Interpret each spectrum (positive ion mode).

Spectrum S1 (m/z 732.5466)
89.0602  100 (C4H9O2+)
133.0860  75 (C6H13O3+)
130.0864  32
177.1123  24 (C8H17O4+)
87.0445  19 (C4H7O2+)
57.0706  14 (C4H9+)
184.0736  13 (C9H12O4+•)
547.3348  9 (C24H51O13+)
71.0862  7 (C5H11+)
95.0712  6
Result: Composition C36H78NO13+; not identified further. Likely class: Organooxygen compounds. (p = 0.97). Collision energy 27.5.

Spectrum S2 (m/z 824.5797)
184.0733  100 (C5H15NO4P+)
86.0970  48 (C5H12N+)
124.9998  22 (C2H6O4P+)
60.0816  10 (C3H10N+)
71.0737  7
95.0861  7 (C7H11+)
98.9850  5 (H4O4P+)
104.1074  4
240.0966  4
67.0551  3
Result: [M+H]+ of PC 38:5;O, C46H82NO9P. (p = 0.94). Collision energy 27.5.

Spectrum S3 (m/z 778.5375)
184.0733  100 (C5H15NO4P+)
86.0970  46 (C5H12N+)
125.0000  26 (C2H6O4P+)
60.0816  11 (C3H10N+)
71.0737  5
98.9845  3
104.1073  3
778.5269  1
Result: Fragments are those of a phosphatidylcholine. Mass fits PC 36:6, C44H76NO8P, as [M+H]+. Collision energy 27.5.

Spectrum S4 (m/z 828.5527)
184.0733  100 (C5H15NO4P+)
86.0970  44 (C5H12N+)
124.9999  26 (C2H6O4P+)
60.0815  8 (C3H10N+)
71.0735  4
98.9844  3
140.1274  2
145.9867  2
78.9668  2
Result: [M+H]+ of PC 40:9, C48H78NO8P (rule-based lipid annotation). Sum composition; the individual chains are not resolved. Collision energy 27.5.

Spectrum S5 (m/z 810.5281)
184.0734  100 (C5H15NO4P+)
86.0970  51 (C5H12N+)
124.9999  22 (C2H6O4P+)
60.0815  11 (C3H10N+)
71.0735  7
230.1977  5
104.1076  5 (C5H14NO+)
67.0549  5 (C5H7+)
682.5991  5
210.7990  4
Result: Composition C44H77NO10P+; not identified further. Likely class: Glycerophospholipids. (p = 0.99). Collision energy 27.5.
Ranked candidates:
  CCCCCC=CCC1C=CC(=O)C1=CC1OC1CCCC(=O)OC(COC(=O)CCCCCCCCCCCCCCC)COP(=O)(O)OCC[N+](C)(C)C as [M]+ 0.09
  CCC=CCC=CC=CC(O)CCCCCCCC(=O)OCC(COP(=O)(O)OCC[N+](C)(C)C)OC(=O)CCCCCCCCc1oc(CCC)c(C)c1C as [M+H]+ 0.05
  CCC=CCC=CC=CC(O)CCCCCCCC(=O)OC(COC(=O)CCCCCCCCc1oc(CCC)c(C)c1C)COP(=O)(O)OCC[N+](C)(C)C as [M+H]+ 0.04
  CCC=CCC(O)C=CC=CCCCCCCCC(=O)OCC(COP(=O)(O)OCC[N+](C)(C)C)OC(=O)CCCCCCCCc1oc(CCC)c(C)c1C as [M+H]+ 0.03
  something else 0.79

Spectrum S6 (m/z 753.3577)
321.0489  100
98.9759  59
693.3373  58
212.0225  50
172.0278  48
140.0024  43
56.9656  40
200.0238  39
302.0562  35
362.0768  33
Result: No confident match or formula. Collision energy 27.5.

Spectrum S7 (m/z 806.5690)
184.0733  100 (C5H15NO4P+)
86.0970  47 (C5H12N+)
125.0000  24 (C2H6O4P+)
60.0816  10 (C3H10N+)
71.0737  5
98.9846  5 (H4O4P+)
104.1072  4
166.0258  2
185.0761  1
67.0549  1
Result: [M+H]+ of PC 38:6, C46H80NO8P (rule-based lipid annotation). Collision energy 27.5.

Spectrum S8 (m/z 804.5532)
184.0733  100 (C5H15NO4P+)
86.0970  45 (C5H12N+)
125.0000  25 (C2H6O4P+)
60.0816  11 (C3H10N+)
71.0736  5
98.9845  4
104.1073  3
56.0503  1
Result: [M+H]+ of PC 38:7, C46H78NO8P (rule-based lipid annotation). Only the total of carbons and double bonds is known. Collision energy 27.5.

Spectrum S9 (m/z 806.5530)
184.0733  100 (C5H15NO4P+)
86.0970  41 (C5H12N+)
124.9999  23 (C2H6O4P+)
60.0815  8 (C3H10N+)
71.0737  5
104.1074  4
98.9846  3
650.4322  2
770.5289  1
185.0766  1
Result: Composition C42H81NO11P+; not identified further. Likely class: Glycerophospholipids. (p = 0.96). Collision energy 27.5.

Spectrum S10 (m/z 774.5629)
184.0733  100 (C5H15NO4P+)
86.0969  40 (C5H12N+)
124.9999  22 (C2H6O4P+)
60.0815  8 (C3H10N+)
71.0736  4
98.9845  3
104.1075  2
185.0774  2
756.5432  2
87.1002  1
Result: Composition C42H81NO9P+; not identified further. (p = 0.95). Collision energy 27.5.

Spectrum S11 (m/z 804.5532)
184.0733  100 (C5H15NO4P+)
86.0970  43 (C5H12N+)
125.0000  23 (C2H6O4P+)
60.0815  9 (C3H10N+)
71.0736  5
104.1074  3
98.9848  3
166.0269  1
56.0502  1
804.5554  1 (C46H79NO8P+ precursor)
Result: [M+H]+ of PC 38:7, C46H78NO8P (rule-based lipid annotation). Collision energy 27.5.

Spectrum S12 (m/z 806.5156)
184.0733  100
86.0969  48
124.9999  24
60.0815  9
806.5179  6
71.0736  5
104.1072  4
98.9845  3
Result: No annotation. Collision energy 27.5.

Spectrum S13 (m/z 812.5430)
184.0733  100 (C5H15NO4P+)
86.0970  45 (C5H12N+)
125.0000  22 (C2H6O4P+)
60.0816  10 (C3H10N+)
71.0736  4
104.1074  4
98.9845  3
812.5387  2 (C44H79NO10P+ precursor)
67.0549  1
166.0267  1
Result: Composition C44H79NO10P+; not identified further. Likely class: Glycerophospholipids. (p = 0.97). Collision energy 27.5.

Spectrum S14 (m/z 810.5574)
89.0602  100 (C4H9O2+)
133.0860  81 (C6H13O3+)
87.0446  45 (C4H7O2+)
71.0862  43 (C5H11+)
57.0706  27 (C4H9+)
291.2310  25
85.1016  24 (C6H13+)
177.1120  24 (C8H17O4+)
130.0866  20
247.2057  19 (C17H27O+)
Result: Likely formula C41H76O14 ([M+NH4]+, ion C41H80NO14+). (p = 0.92). Collision energy 27.5.
Ranked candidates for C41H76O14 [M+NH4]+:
  CCCCCCCCCc1ccc(OCCOCCOCCOCCOCCOCCOCCOCCOCCOCCOCCOCCOCCO)cc1 0.46
  CCCCCCC(C)(C)c1ccc(OCCOCCOCCOCCOCCOCCOCCOCCOCCOCCOCCOCCOCCO)cc1 0.07
  CCC(C)CCC(CC)c1ccc(OCCOCCOCCOCCOCCOCCOCCOCCOCCOCCOCCOCCOCCO)cc1 0.05
  CCCCCC(C)(CC)c1ccc(OCCOCCOCCOCCOCCOCCOCCOCCOCCOCCOCCOCCOCCO)cc1 0.04
  something else 0.38

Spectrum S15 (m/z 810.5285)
184.0733  100 (C5H15NO4P+)
86.0970  46 (C5H12N+)
124.9999  24 (C2H6O4P+)
185.0770  11
60.0816  11 (C3H10N+)
71.0736  5
87.1003  5
104.1073  4
186.0779  3
98.9846  3
Result: Composition C44H77NO10P+; not identified further. (p = 0.99). Collision energy 27.5.
Ranked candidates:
  CCCCCC=CCC1C=CC(=O)C1=CC1OC1CCCC(=O)OC(COC(=O)CCCCCCCCCCCCCCC)COP(=O)(O)OCC[N+](C)(C)C as [M]+ 0.09
  CCC=CCC=CC=CC(O)CCCCCCCC(=O)OCC(COP(=O)(O)OCC[N+](C)(C)C)OC(=O)CCCCCCCCc1oc(CCC)c(C)c1C as [M+H]+ 0.05
  CCC=CCC=CC=CC(O)CCCCCCCC(=O)OC(COC(=O)CCCCCCCCc1oc(CCC)c(C)c1C)COP(=O)(O)OCC[N+](C)(C)C as [M+H]+ 0.04
  CCC=CCC(O)C=CC=CCCCCCCCC(=O)OCC(COP(=O)(O)OCC[N+](C)(C)C)OC(=O)CCCCCCCCc1oc(CCC)c(C)c1C as [M+H]+ 0.03
  something else 0.79

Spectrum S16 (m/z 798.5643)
184.0732  100 (C5H15NO4P+)
86.0969  42 (C5H12N+)
124.9998  20 (C2H6O4P+)
60.0816  9 (C3H10N+)
71.0735  7
98.9845  4
780.5459  3
284.6990  2
91.0549  2
104.1073  2
Result: [M+H]+ of PC 36:4;O, C44H80NO9P. (p = 0.94). Collision energy 27.5.

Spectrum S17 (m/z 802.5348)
86.0970  100 (C5H12N+)
184.0735  92
146.9815  40 (C2H5NaO4P+)
619.4672  39
67.0550  32 (C5H7+)
743.4561  29
81.0704  24 (C6H9+)
125.0000  19
802.5325  19 (C44H78NNaO8P+ precursor)
95.0858  17 (C7H11+)
Result: Composition C44H78NNaO8P+; not identified further. (p = 0.97). Collision energy 27.5.

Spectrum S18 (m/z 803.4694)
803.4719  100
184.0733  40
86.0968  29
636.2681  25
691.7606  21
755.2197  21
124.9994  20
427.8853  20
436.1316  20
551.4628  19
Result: No confident match or formula. Collision energy 27.5.

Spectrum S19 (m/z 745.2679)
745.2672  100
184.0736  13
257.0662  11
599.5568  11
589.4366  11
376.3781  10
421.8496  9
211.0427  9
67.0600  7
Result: Not annotated. Collision energy 27.5.

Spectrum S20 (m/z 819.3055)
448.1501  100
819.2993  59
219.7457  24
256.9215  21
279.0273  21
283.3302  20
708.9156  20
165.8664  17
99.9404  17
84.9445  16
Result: Unknown. Collision energy 27.5.

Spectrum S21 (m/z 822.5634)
184.0732  100 (C5H15NO4P+)
86.0969  45 (C5H12N+)
124.9998  24 (C2H6O4P+)
60.0816  9 (C3H10N+)
71.0735  6
104.1073  4
98.9847  3
185.0765  2
648.0191  2
674.8992  2
Result: Likely formula C46H80NO9P ([M+H]+, ion C46H81NO9P+). Likely class: Glycerophospholipids. (p = 0.91). Collision energy 27.5.

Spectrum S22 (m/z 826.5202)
184.0732  100
86.0970  91 (C5H12N+)
643.4528  33
767.4457  31
125.0000  26
826.5158  20 (C42H78NNaO11P+ precursor)
71.0737  19
81.0705  14 (C6H9+)
146.9821  11 (C2H5NaO4P+)
60.0814  8 (C3H10N+)
Result: Composition C42H78NNaO11P+; not identified further. Likely class: Glycerophospholipids. (p = 0.93). Collision energy 27.5.

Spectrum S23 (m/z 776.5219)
184.0732  100
86.0969  41 (C5H12N+)
124.9999  21
60.0815  7 (C3H10N+)
71.0736  4
98.9847  3
104.1074  3
740.0895  2
669.8826  2
166.0257  2
Result: Composition C42H76NNaO8P+; not identified further. Likely class: Glycerophospholipids. (p = 0.99). Collision energy 27.5.

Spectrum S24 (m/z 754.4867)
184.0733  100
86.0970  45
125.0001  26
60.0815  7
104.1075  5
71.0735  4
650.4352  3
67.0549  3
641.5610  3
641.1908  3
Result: Unknown. Collision energy 27.5.

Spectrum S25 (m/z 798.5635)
184.0732  100 (C5H15NO4P+)
86.0969  42 (C5H12N+)
124.9999  22 (C2H6O4P+)
60.0815  10 (C3H10N+)
71.0735  4
104.1073  3
98.9846  3
780.5476  3
67.0549  2
569.3594  2
Result: [M+H]+ of PC 36:4;O, C44H80NO9P. (p = 0.94). Collision energy 27.5.

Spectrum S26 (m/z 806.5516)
184.0733  100 (C5H15NO4P+)
86.0969  42 (C5H12N+)
124.9999  22 (C2H6O4P+)
60.0816  8 (C3H10N+)
71.0736  6
98.9846  5 (H4O4P+)
104.1072  3
81.0705  2
185.0775  2
67.0549  2
Result: Composition C42H81NO11P+; not identified further. Likely class: Glycerophospholipids. (p = 0.96). Collision energy 27.5.

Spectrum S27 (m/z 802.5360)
184.0733  100 (C5H15NO4P+)
86.0970  46 (C5H12N+)
124.9999  26 (C2H6O4P+)
60.0815  9 (C3H10N+)
71.0737  7
98.9845  4 (H4O4P+)
104.1079  3
71.0865  2
301.2581  2
382.1097  2
Result: phosphatidylcholine; PC 38:8; C46H76NO8P; [M+H]+. Collision energy 27.5.

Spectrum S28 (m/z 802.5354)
184.0733  100 (C5H15NO4P+)
86.0969  46 (C5H12N+)
124.9999  26 (C2H6O4P+)
60.0816  10 (C3H10N+)
71.0736  6
802.5380  3 (C46H77NO8P+ precursor)
185.0753  3
489.3075  3
728.0067  3
421.9081  2
Result: Lipid: PC 38:8 (C46H76NO8P, [M+H]+). Collision energy 27.5.

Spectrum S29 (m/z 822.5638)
184.0733  100 (C5H15NO4P+)
86.0970  39 (C5H12N+)
125.0000  26 (C2H6O4P+)
60.0816  8 (C3H10N+)
71.0736  4
98.9843  3
104.1074  3
67.0547  2
185.0768  2
95.0858  1
Result: Likely formula C46H80NO9P ([M+H]+, ion C46H81NO9P+). Likely class: Glycerophospholipids. (p = 0.91). Collision energy 27.5.

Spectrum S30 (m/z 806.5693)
184.0734  100 (C5H15NO4P+)
86.0970  42 (C5H12N+)
125.0001  23 (C2H6O4P+)
60.0816  10 (C3H10N+)
71.0736  5
98.9845  3
104.1074  2
806.5605  2
166.0264  1
Result: Lipid: PC 38:6 (C46H80NO8P, [M+H]+). Only the total of carbons and double bonds is known. Collision energy 27.5.

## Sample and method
Source given for the study: Physcomitrium patens
MS platform: Q Exactive
Dataset: Reference metabolome of Physcomitrium patens, several tissues, redundant spectra removed
